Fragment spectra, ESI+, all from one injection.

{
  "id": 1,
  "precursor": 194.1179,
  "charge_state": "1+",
  "peak_list": {"194.1177": [100, "C11H16NO2+ (precursor)"],"166.0499": 10,"135.0441": [51, "C8H7O2+ loss of C3H9N"],"110.0601": [3, "C6H8NO+ loss of C5H8O"],"107.0491": [4, "C7H7O+ loss of C4H9NO"]}
}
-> Composition C11H16NO2+; not identified further. Retention 1.9 min.

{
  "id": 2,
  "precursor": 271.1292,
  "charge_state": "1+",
  "peak_list": {"226.0708": [13, "C10H12NO5+ loss of C2H7N"],"202.1081": [10, "C9H16NO4+ loss of C3H3NO"],"194.0448": [17, "C9H8NO4+ loss of C3H11NO"],"171.1253": 10,"166.0501": [100, "C8H8NO3+ loss of C4H11NO2"],"138.0551": [31, "C7H8NO2+ loss of C5H11NO3"],"110.0603": [5, "C6H8NO+ loss of C6H11NO4"]}
}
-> Tentative composition C12H19N2O5+. Retention 1.9 min.

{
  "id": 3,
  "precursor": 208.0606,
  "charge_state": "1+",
  "peak_list": {"208.0607": [53, "C10H10NO4+ (precursor)"],"193.0372": [38, "C9H7NO4+•"],"183.0526": [15, "C8H9NO4+•"],"180.0657": [100, "C9H10NO3+ loss of CO"],"178.0501": [78, "C9H8NO3+ loss of CH2O"],"168.0294": [12, "C7H6NO4+ loss of C3H4"],"165.0422": [25, "C8H7NO3+•"],"164.0345": [7, "C8H6NO3+ loss of C2H4O"],"163.0266": [18, "C8H5NO3+•"],"158.9969": 9,"150.0553": [15, "C8H8NO2+ loss of C2H2O2"],"149.0600": [8, "C9H9O2+ loss of CHNO2"],"137.0474": [36, "C7H7NO2+•"],"98.9755": 11}
}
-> Composition C10H10NO4+; not identified further. Retention 1.9 min.

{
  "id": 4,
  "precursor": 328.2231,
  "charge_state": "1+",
  "peak_list": {"328.2236": [19, "C16H30N3O4+ (precursor)"],"283.1764": 6,"215.1393": [100, "C10H19N2O3+ loss of C6H11NO"],"211.1446": [20, "C11H19N2O2+ loss of C5H11NO2"],"183.1491": [9, "C10H19N2O+ loss of C6H11NO3"],"169.1337": [7, "C9H17N2O+ loss of C7H13NO3"],"89.0601": 6,"86.0967": [7, "C5H12N+"]}
}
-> Likely formula C16H29N3O4 ([M+H]+, ion C16H30N3O4+). Retention 2.0 min.
Candidates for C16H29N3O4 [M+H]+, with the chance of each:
Ile-Pro-Val, CCC(C)C(N)C(=O)N1CCCC1C(=O)NC(C(=O)O)C(C)C: 0.45
Leu-Pro-Val, CC(C)CC(N)C(=O)N1CCCC1C(=O)NC(C(=O)O)C(C)C: 0.07
not listed: 0.48

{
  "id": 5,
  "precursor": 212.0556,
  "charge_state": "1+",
  "peak_list": {"194.0447": [72, "C9H8NO4+ loss of H2O"],"166.0499": [100, "C8H8NO3+ loss of CH2O2"],"151.0264": 8,"149.0472": 6,"138.0549": [14, "C7H8NO2+ loss of C2H2O3"],"123.0440": [15, "C7H7O2+ loss of C2H3NO3"],"122.0600": [13, "C7H8NO+ loss of C2H2O4"],"110.0600": [40, "C6H8NO+ loss of C3H2O4"],"95.0491": [23, "C6H7O+ loss of C3H3NO4"]}
}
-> Composition C9H10NO5+; not identified further. Likely class: Benzoxazines. Retention 2.0 min.

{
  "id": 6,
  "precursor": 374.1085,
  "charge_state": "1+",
  "peak_list": {"212.0554": [8, "C9H10NO5+ loss of C6H10O5"],"194.0448": [97, "C9H8NO4+ loss of C6H12O6"],"166.0499": [100, "C8H8NO3+"],"138.0550": [7, "C7H8NO2+"],"123.0441": 6,"122.0600": [5, "C7H8NO+"],"110.0601": [12, "C6H8NO+"],"95.0491": [7, "C6H7O+"]}
}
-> Level 3: C15H19NO10 | [M+H]+ | DIMBOA + O-Hex or isomer | COc1ccc2c(c1)OC(OC1OC(CO)C(O)C(O)C1O)C(=O)N2O. Compound class: Organooxygen compounds. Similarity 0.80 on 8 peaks. Retention 2.0 min.

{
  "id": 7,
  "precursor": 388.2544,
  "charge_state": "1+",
  "peak_list": {"371.2280": [28, "C16H35O9+ loss of NH3"],"208.0602": 6,"177.1124": [22, "C8H17O4+ (piece *CCOCCOCCOCCO)"],"133.0861": [64, "C6H13O3+ (piece *CCOCCOCCO)"],"89.0598": [100, "C4H9O2+ (piece *CCOCCO)"],"87.0442": [4, "C4H7O2+"]}
}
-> Best structure, with high confidence: Octaethylene glycol, OCCOCCOCCOCCOCCOCCOCCOCCO (C16H34O9, [M+NH4]+). Likely class: Organooxygen compounds. Retention 2.0 min.
Candidates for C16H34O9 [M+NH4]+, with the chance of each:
Octaethylene glycol, OCCOCCOCCOCCOCCOCCOCCOCCO: 0.91
not listed: 0.09

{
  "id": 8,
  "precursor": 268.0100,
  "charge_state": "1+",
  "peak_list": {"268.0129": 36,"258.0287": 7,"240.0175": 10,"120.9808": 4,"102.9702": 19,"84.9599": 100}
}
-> Not annotated. Retention 2.0 min.

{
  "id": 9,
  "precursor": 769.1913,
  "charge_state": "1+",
  "peak_list": {"396.0907": [89, "C15H19NNaO10+"],"379.0879": 5,"231.0478": [65, "C7H12NaO7+"],"216.0271": [5, "C9H7NNaO4+"],"203.0528": [17, "C6H12NaO6+"],"185.0423": [100, "C6H10NaO5+"]}
}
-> Composition C30H38N2NaO20+; not identified further. Retention 2.0 min.

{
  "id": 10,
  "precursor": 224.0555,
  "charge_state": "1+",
  "peak_list": {"224.0556": [100, "C10H10NO5+ (precursor)"],"196.0605": [70, "C9H10NO4+ loss of CO"],"181.0370": [15, "C8H7NO4+•"],"180.0293": [12, "C8H6NO4+ loss of C2H4O"],"179.0578": [47, "C9H9NO3+•"],"166.0136": [18, "C7H4NO4+ loss of C3H6O"],"164.0344": [12, "C8H6NO3+ loss of C2H4O2"],"153.0547": [8, "C8H9O3+ loss of C2HNO2"],"153.0421": [9, "C7H7NO3+•"],"137.0472": [40, "C7H7NO2+•"],"136.0394": [9, "C7H6NO2+ loss of C3H4O3"],"125.0597": [11, "C7H9O2+ loss of C3HNO3"],"123.0441": [11, "C7H7O2+ loss of C3H3NO3"],"110.0363": [11, "C6H6O2+•"]}
}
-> Composition C10H10NO5+; not identified further. Retention 2.0 min.

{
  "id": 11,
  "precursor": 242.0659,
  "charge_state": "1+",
  "peak_list": {"224.0556": [100, "C10H10NO5+ loss of H2O"],"196.0605": [92, "C9H10NO4+ loss of CH2O2"],"181.0370": [45, "C8H7NO4+•"],"180.0292": [7, "C8H6NO4+ loss of C2H6O2"],"179.0578": [21, "C9H9NO3+•"],"166.0136": [16, "C7H4NO4+ loss of C3H8O2"],"164.0343": [8, "C8H6NO3+ loss of C2H6O3"],"153.0547": [21, "C8H9O3+ loss of C2H3NO3"],"153.0421": 8,"137.0472": [46, "C7H7NO2+•"],"136.0394": [9, "C7H6NO2+ loss of C3H6O4"],"125.0598": [12, "C7H9O2+ loss of C3H3NO4"],"123.0441": [12, "C7H7O2+ loss of C3H5NO4"],"110.0363": [10, "C6H6O2+•"]}
}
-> Composition C10H12NO6+; not identified further. Retention 2.0 min.

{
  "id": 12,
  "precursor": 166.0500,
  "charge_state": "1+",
  "peak_list": {"166.0501": [100, "C8H8NO3+ (precursor)"],"151.0267": [3, "C7H5NO3+•"],"141.0547": 2,"138.0551": [3, "C7H8NO2+ loss of CO"],"123.0442": [12, "C7H7O2+ loss of HNCO"],"122.0602": [9, "C7H8NO+ loss of CO2"],"120.0809": 1,"110.0602": [6, "C6H8NO+ loss of C2O2"],"107.0367": 1,"95.0492": [11, "C6H7O+ loss of C2HNO2"]}
}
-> [M+H]+ of C8H7NO3. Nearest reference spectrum Coixol, COc1ccc2[nH]c(=O)oc2c1; the fit is partial, so an isomer is as likely. (Benzoxazoles). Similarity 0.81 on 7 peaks. May be an in-source fragment of scan 6. Retention 2.0 min.

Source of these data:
Organism: Zea mays, Bacillus subtilis
Mass spectrometer: Q-Exactive
Preparation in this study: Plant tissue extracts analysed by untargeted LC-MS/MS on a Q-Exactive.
Time: time point T4
Material: root
Dataset: Corn Time Laps II
Tags: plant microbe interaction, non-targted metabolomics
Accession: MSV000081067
